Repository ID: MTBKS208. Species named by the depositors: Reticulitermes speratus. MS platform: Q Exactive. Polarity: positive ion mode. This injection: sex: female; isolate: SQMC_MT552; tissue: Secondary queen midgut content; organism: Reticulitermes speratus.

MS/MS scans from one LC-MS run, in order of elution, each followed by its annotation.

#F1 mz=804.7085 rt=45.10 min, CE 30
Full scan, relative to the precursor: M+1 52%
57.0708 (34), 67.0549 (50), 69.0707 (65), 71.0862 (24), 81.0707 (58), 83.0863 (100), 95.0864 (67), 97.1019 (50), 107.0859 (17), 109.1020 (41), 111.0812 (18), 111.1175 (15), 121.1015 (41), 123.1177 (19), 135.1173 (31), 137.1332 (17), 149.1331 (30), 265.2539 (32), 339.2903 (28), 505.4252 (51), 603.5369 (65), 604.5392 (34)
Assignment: triacylglycerol; TG 47:3; C50H90O6; [M+NH4]+.
Peaks:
- 603.5369 C39H71O4+
- 505.4252 C32H57O4+
- 339.2903 C21H39O3+
- 265.2539 C18H33O+
- 149.1331 C11H17+
- 137.1332 C10H17+
- 135.1173 C10H15+
- 123.1177 C9H15+
- 121.1015 C9H13+
- 111.1175 C8H15+
- 111.0812 C7H11O+
- 109.1020 C8H13+
- 107.0859 C8H11+
- 97.1019 C7H13+
- 95.0864 C7H11+
- 83.0863 C6H11+
- 81.0707 C6H9+
- 71.0862 C5H11+
- 69.0707 C5H9+
- 67.0549 C5H7+
- 57.0708 C4H9+

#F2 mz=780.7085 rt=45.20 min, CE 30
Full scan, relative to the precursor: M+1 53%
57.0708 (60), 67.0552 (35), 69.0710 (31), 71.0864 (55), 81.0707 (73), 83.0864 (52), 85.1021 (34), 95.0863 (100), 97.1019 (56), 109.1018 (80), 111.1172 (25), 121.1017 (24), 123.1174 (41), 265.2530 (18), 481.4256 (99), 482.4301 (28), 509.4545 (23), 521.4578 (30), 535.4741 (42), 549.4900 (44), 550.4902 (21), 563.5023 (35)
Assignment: Level 3: TG 45:1 | C48H90O6 | [M+NH4]+.
Peaks:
- 549.4900 C35H65O4+
- 535.4741 C34H63O4+
- 521.4578 C33H61O4+
- 481.4256 C30H57O4+
- 265.2530 C18H33O+
- 123.1174 C9H15+
- 121.1017 C9H13+
- 111.1172 C8H15+
- 109.1018 C8H13+
- 97.1019 C7H13+
- 95.0863 C7H11+
- 85.1021 C6H13+
- 83.0864 C6H11+
- 81.0707 C6H9+
- 71.0864 C5H11+
- 69.0710 C5H9+
- 67.0552 C5H7+
- 57.0708 C4H9+

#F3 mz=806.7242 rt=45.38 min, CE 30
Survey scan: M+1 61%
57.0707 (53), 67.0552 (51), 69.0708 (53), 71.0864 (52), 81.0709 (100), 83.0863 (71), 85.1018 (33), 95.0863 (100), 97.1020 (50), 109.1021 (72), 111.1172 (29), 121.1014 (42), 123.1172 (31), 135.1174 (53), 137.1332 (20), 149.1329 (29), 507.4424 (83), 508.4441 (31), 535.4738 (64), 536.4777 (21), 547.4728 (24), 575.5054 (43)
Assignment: Lipid: TG 47:2 (C50H92O6, [M+NH4]+). Only the total of carbons and double bonds is known.
Peaks:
- 575.5054 C37H67O4+
- 547.4728 C35H63O4+
- 535.4738 C34H63O4+
- 507.4424 C32H59O4+
- 149.1329 C11H17+
- 137.1332 C10H17+
- 135.1174 C10H15+
- 123.1172 C9H15+
- 121.1014 C9H13+
- 111.1172 C8H15+
- 109.1021 C8H13+
- 97.1020 C7H13+
- 95.0863 C7H11+
- 85.1018 C6H13+
- 83.0863 C6H11+
- 81.0709 C6H9+
- 71.0864 C5H11+
- 69.0708 C5H9+
- 67.0552 C5H7+
- 57.0707 C4H9+

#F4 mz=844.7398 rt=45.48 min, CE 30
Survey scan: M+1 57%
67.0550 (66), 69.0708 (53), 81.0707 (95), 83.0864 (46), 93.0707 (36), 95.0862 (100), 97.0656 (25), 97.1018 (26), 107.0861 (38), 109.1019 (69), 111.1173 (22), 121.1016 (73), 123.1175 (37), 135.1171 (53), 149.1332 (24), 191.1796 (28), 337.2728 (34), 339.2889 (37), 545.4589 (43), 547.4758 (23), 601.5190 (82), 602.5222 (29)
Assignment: Level 3: TG 50:4 | C53H94O6 | [M+NH4]+. Only the total of carbons and double bonds is known.
Peaks:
- 601.5190 C39H69O4+
- 545.4589 C35H61O4+
- 191.1796 C14H23+
- 149.1332 C11H17+
- 135.1171 C10H15+
- 123.1175 C9H15+
- 121.1016 C9H13+
- 111.1173 C8H15+
- 109.1019 C8H13+
- 107.0861 C8H11+
- 97.1018 C7H13+
- 97.0656 C6H9O+
- 95.0862 C7H11+
- 93.0707 C7H9+
- 83.0864 C6H11+
- 81.0707 C6H9+
- 69.0708 C5H9+
- 67.0550 C5H7+

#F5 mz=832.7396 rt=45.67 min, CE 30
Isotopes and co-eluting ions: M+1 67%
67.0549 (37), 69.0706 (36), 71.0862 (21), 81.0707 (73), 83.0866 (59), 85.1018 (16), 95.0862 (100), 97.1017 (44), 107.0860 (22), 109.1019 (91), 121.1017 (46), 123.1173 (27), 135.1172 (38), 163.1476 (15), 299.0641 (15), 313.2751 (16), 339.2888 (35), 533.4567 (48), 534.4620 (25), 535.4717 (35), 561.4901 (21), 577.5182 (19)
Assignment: Level 3: TG 49:3 | C52H94O6 | [M+NH4]+. Sum composition; the individual chains are not resolved.
Peaks:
- 561.4901 C36H65O4+
- 533.4567 C34H61O4+
- 313.2751 C19H37O3+
- 163.1476 C12H19+
- 135.1172 C10H15+
- 123.1173 C9H15+
- 121.1017 C9H13+
- 109.1019 C8H13+
- 107.0860 C8H11+
- 97.1017 C7H13+
- 95.0862 C7H11+
- 85.1018 C6H13+
- 83.0866 C6H11+
- 81.0707 C6H9+
- 71.0862 C5H11+
- 69.0706 C5H9+
- 67.0549 C5H7+

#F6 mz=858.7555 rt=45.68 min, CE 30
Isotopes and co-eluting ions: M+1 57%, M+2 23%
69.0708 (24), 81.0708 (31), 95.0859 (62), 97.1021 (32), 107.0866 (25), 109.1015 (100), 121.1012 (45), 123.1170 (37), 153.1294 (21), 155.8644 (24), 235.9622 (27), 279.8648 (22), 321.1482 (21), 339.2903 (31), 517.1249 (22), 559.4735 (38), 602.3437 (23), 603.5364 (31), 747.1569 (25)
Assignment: Level 3: TG 51:4 | C54H96O6 | [M+NH4]+.
Peaks:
- 603.5364 C39H71O4+
- 559.4735 C36H63O4+
- 339.2903 C21H39O3+
- 123.1170 C9H15+
- 121.1012 C9H13+
- 109.1015 C8H13+
- 107.0866 C8H11+
- 97.1021 C7H13+
- 95.0859 C7H11+
- 81.0708 C6H9+
- 69.0708 C5H9+

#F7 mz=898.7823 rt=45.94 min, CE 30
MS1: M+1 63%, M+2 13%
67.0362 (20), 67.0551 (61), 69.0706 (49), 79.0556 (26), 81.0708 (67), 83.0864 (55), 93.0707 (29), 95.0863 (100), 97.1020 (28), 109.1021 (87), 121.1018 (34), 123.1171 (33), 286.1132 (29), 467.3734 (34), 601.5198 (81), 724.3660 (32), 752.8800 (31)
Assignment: Ion C57H104NO6+, likely [M+NH4]+ of C57H100O6; structure open. Likely class: Glycerolipids. Confidence 0.93.
Peaks:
- 601.5198 C39H69O4+
- 467.3734 C28H51O5+
- 123.1171 C9H15+
- 121.1018 C9H13+
- 109.1021 C8H13+
- 97.1020 C7H13+
- 95.0863 C7H11+
- 93.0707 C7H9+
- 83.0864 C6H11+
- 81.0708 C6H9+
- 69.0706 C5H9+
- 67.0551 C5H7+

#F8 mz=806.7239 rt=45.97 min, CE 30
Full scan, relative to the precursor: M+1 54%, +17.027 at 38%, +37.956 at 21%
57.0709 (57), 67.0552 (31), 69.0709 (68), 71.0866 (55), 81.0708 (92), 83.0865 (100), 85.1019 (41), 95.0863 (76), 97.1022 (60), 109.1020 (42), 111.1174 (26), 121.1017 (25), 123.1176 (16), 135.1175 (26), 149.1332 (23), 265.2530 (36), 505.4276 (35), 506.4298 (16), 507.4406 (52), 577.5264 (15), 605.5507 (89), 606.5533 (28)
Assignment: [M+NH4]+ of TG 47:2, C50H92O6 (rule-based lipid annotation).
Peaks:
- 605.5507 C39H73O4+
- 505.4276 C32H57O4+
- 265.2530 C18H33O+
- 149.1332 C11H17+
- 135.1175 C10H15+
- 123.1176 C9H15+
- 121.1017 C9H13+
- 111.1174 C8H15+
- 109.1020 C8H13+
- 97.1022 C7H13+
- 95.0863 C7H11+
- 85.1019 C6H13+
- 83.0865 C6H11+
- 81.0708 C6H9+
- 71.0866 C5H11+
- 69.0709 C5H9+
- 67.0552 C5H7+
- 57.0709 C4H9+

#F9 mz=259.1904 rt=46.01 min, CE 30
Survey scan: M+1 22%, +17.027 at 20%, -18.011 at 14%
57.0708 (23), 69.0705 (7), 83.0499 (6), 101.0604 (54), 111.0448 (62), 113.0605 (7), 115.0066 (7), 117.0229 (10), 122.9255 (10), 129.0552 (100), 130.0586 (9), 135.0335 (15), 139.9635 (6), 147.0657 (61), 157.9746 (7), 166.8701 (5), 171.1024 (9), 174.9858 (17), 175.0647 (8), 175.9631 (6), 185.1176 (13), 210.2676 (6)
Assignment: Ion C14H27O4+, likely [M+H]+ of C14H26O4; structure open. Likely class: Fatty Acyls. Confidence 0.98.
Chance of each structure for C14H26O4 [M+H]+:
- Diisobutyl adipate, CC(C)COC(=O)CCCCC(=O)OCC(C)C, p=49%
- dibutyladipate, CCCCOC(=O)CCCCC(=O)OCCCC, p=13%
- other, p=38%
Peaks:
- 185.1176 C10H17O3+
- 171.1024 C9H15O3+
- 147.0657 C6H11O4+
- 129.0552 C6H9O3+
- 113.0605 C6H9O2+
- 111.0448 C6H7O2+
- 101.0604 C5H9O2+
- 83.0499 C5H7O+
- 69.0705 C5H9+
- 57.0708 C4H9+

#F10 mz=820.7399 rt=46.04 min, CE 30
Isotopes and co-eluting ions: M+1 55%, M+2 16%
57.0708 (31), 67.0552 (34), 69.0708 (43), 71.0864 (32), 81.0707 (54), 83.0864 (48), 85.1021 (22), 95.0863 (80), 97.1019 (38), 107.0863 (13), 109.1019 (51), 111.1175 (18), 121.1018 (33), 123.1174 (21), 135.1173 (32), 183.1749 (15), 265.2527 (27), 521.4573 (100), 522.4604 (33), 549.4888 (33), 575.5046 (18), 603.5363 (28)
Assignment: [M+NH4]+ of TG 48:2, C51H94O6 (rule-based lipid annotation).
Peaks:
- 603.5363 C39H71O4+
- 575.5046 C37H67O4+
- 549.4888 C35H65O4+
- 521.4573 C33H61O4+
- 265.2527 C18H33O+
- 183.1749 C12H23O+
- 135.1173 C10H15+
- 123.1174 C9H15+
- 121.1018 C9H13+
- 111.1175 C8H15+
- 109.1019 C8H13+
- 107.0863 C8H11+
- 97.1019 C7H13+
- 95.0863 C7H11+
- 85.1021 C6H13+
- 83.0864 C6H11+
- 81.0707 C6H9+
- 71.0864 C5H11+
- 69.0708 C5H9+
- 67.0552 C5H7+
- 57.0708 C4H9+

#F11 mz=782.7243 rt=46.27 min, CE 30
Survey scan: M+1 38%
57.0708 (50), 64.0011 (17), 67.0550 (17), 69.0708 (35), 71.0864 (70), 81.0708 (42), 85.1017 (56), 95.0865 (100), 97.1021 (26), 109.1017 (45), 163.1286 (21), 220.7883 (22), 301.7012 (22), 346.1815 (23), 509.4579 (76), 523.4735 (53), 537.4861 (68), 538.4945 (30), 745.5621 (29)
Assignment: Composition C48H96NO6+; not identified further. Likely class: Glycerolipids. Confidence 1.00.
Peaks:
- 523.4735 C33H63O4+
- 509.4579 C32H61O4+
- 109.1017 C8H13+
- 97.1021 C7H13+
- 95.0865 C7H11+
- 85.1017 C6H13+
- 81.0708 C6H9+
- 71.0864 C5H11+
- 69.0708 C5H9+
- 67.0550 C5H7+
- 57.0708 C4H9+

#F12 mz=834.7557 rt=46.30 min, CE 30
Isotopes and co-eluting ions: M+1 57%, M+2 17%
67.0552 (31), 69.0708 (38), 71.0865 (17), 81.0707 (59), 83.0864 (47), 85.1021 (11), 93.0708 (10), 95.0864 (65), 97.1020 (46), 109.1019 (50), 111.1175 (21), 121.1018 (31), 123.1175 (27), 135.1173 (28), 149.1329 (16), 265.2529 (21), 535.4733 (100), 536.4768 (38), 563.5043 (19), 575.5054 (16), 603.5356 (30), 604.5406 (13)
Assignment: [M+NH4]+ of TG 49:2, C52H96O6 (rule-based lipid annotation). Sum composition; the individual chains are not resolved.
Peaks:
- 603.5356 C39H71O4+
- 575.5054 C37H67O4+
- 563.5043 C36H67O4+
- 535.4733 C34H63O4+
- 265.2529 C18H33O+
- 149.1329 C11H17+
- 135.1173 C10H15+
- 123.1175 C9H15+
- 121.1018 C9H13+
- 111.1175 C8H15+
- 109.1019 C8H13+
- 97.1020 C7H13+
- 95.0864 C7H11+
- 93.0708 C7H9+
- 85.1021 C6H13+
- 83.0864 C6H11+
- 81.0707 C6H9+
- 71.0865 C5H11+
- 69.0708 C5H9+
- 67.0552 C5H7+
